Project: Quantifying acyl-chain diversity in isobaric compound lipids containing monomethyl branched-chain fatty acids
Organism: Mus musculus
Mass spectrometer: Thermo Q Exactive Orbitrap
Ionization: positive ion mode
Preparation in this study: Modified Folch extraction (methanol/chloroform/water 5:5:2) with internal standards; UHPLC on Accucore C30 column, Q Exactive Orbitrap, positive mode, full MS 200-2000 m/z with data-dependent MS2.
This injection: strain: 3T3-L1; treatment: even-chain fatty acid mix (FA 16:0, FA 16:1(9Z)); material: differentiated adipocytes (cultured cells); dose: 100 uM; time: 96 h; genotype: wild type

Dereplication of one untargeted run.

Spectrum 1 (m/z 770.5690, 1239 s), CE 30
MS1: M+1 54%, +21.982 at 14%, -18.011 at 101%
[184.0727, 100%][C5H15NO4P+]  [629.5485, 85%][C41H73O4+ loss of C2H8NO4P]  [95.0852, 26%][C7H11+]  [57.0701, 23%][C4H9+]  [81.0697, 19%][C6H9+]  [71.0854, 17%][C5H11+]  [85.1010, 17%][C6H13+]  [93.0697, 15%][C7H9+]  [67.0541, 14%][C5H7+]  [109.1009, 12%][C8H13+]  [92.0082, 11%]  [83.0854, 10%][C6H11+]  [97.1009, 10%][C7H13+]  [107.0851, 9%][C8H11+]
ID: The ion is C43H81NO8P+. Likely class: Glycerophospholipids. (p = 0.99)

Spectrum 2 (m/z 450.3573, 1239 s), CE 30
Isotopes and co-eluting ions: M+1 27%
[60.0809, 100%][C3H10N+]  [149.0227, 9%][C8H5O3+]  [167.0335, 2%]  [92.0116, 2%]  [71.0855, 2%]  [174.0835, 1%]  [88.1117, 1%]  [354.3777, 1%]  [354.9445, 1%]  [400.6504, 1%]  [144.0257, 1%]  [194.7827, 1%]  [92.9503, 1%]  [57.0700, 1%]
ID: The ion is C27H48NO4+. (p = 0.97)

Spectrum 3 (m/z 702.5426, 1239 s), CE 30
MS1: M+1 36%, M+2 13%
[339.2878, 100%][C21H39O3+]  [313.2721, 29%][C19H37O3+]  [364.2591, 23%][C18H39NO4P+]  [83.0853, 21%][C6H11+]  [95.0852, 21%][C7H11+]  [81.0698, 18%][C6H9+]  [266.2831, 18%][C18H36N+]  [97.1010, 17%][C7H13+]  [69.0697, 16%][C5H9+]  [121.1011, 12%][C9H13+]  [57.0699, 11%][C4H9+]  [109.1009, 11%][C8H13+]  [71.0853, 10%][C5H11+]  [67.0541, 10%][C5H7+]
ID: The ion is C39H77NO7P+. Likely class: Glycerophospholipids. (p = 1.00)

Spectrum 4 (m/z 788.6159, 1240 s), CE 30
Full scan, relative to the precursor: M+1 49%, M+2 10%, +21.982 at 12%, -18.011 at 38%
[184.0727, 100%][C5H15NO4P+]  [86.0962, 8%][C5H12N+]  [92.0099, 3%]  [124.9995, 2%]  [60.0808, 1%]  [81.0698, 1%]
ID: PC 36:1, C44H86NO8P, [M+H]+; phosphatidylcholine by its class-specific fragments.

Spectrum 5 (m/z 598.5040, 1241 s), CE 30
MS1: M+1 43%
[325.2355, 100%][C19H33O4+]  [355.2832, 77%][C21H39O4+]  [327.2533, 63%]  [57.0698, 61%][C4H9+]  [95.0852, 53%][C7H11+]  [521.4564, 45%][C33H61O4+ loss of C2H7NO2]  [92.0124, 45%]  [353.2668, 45%][C21H37O4+]  [81.0697, 45%][C6H9+]  [283.2605, 44%]  [92.0065, 41%]  [85.1009, 40%][C6H13+]  [83.0854, 40%][C6H11+]  [109.1010, 36%][C8H13+]
ID: The ion is C35H68NO6+. Likely class: Glycerolipids. (p = 0.91)

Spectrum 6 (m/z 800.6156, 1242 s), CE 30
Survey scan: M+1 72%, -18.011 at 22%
[184.0729, 100%][C5H15NO4P+]  [86.0962, 8%][C5H12N+]  [124.9992, 4%]  [60.0807, 2%]  [92.0071, 1%]  [92.0113, 1%]
ID: The ion is C45H87NO8P+. Likely class: Glycerophospholipids. (p = 1.00)

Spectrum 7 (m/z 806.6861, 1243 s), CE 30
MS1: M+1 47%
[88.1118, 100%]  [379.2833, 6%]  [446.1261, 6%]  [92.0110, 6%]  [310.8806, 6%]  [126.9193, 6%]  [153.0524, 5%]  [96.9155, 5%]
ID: Unassigned.

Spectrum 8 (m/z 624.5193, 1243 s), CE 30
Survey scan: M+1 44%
[88.1118, 100%]  [353.2667, 43%][C21H37O4+]  [81.0697, 11%][C6H9+]  [95.0853, 9%][C7H11+]  [69.0699, 9%][C5H9+]  [121.1005, 8%][C9H13+]  [237.2212, 8%][C16H29O+]  [109.1010, 7%][C8H13+]  [135.1160, 7%][C10H15+]  [92.0117, 7%]  [381.3008, 6%]  [67.0541, 6%][C5H7+]  [83.0855, 6%][C6H11+]  [97.1008, 6%][C7H13+]
ID: The ion is C37H70NO6+. Likely class: Glycerolipids. (p = 0.93)

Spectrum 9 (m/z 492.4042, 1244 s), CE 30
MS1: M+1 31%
[102.1275, 100%]  [85.1010, 7%][C6H13+]  [60.0809, 2%]  [149.0232, 1%]  [92.0065, 1%]  [57.0700, 1%]
ID: Best ion formula, uncertain: C30H54NO4+. (p = 0.81)

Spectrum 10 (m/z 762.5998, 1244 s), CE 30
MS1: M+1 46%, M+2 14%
[184.0729, 100%][C5H15NO4P+]  [86.0962, 8%][C5H12N+]  [124.9996, 3%]  [60.0809, 2%]
ID: Lipid PC 34:0 (C42H84NO8P, [M+H]+); chains and positions are not fixed. (p = 0.94)

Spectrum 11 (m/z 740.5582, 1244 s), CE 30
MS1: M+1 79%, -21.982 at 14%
[377.3036, 100%][C24H41O3+]  [95.0854, 45%][C7H11+]  [363.2886, 41%][C23H39O3+]  [93.0698, 35%][C7H9+]  [81.0698, 35%][C6H9+]  [121.1007, 30%][C9H13+]  [378.2739, 29%]  [107.0855, 28%][C8H11+]  [67.0541, 27%][C5H7+]  [69.0697, 23%][C5H9+]  [92.0080, 21%]  [364.2589, 20%][C18H39NO4P+]  [109.1008, 20%][C8H13+]  [280.2995, 18%][C19H38N+]
ID: The ion is C42H79NO7P+. Likely class: Glycerophospholipids. (p = 0.99)

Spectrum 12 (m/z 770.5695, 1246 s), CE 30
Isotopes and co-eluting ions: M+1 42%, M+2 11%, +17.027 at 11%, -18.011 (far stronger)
[184.0729, 100%][C5H15NO4P+]  [629.5490, 67%][C41H73O4+ loss of C2H8NO4P]  [92.0106, 34%]  [95.0850, 21%][C7H11+]  [57.0698, 19%][C4H9+]  [341.3053, 19%][C21H41O3+]  [81.0698, 19%][C6H9+]  [71.0854, 19%][C5H11+]  [93.0698, 16%][C7H9+]  [121.1010, 12%][C9H13+]  [85.1010, 11%][C6H13+]  [97.1011, 10%][C7H13+]  [107.0856, 10%][C8H11+]  [67.0541, 9%][C5H7+]
ID: The ion is C43H81NO8P+. Likely class: Glycerophospholipids. (p = 1.00)
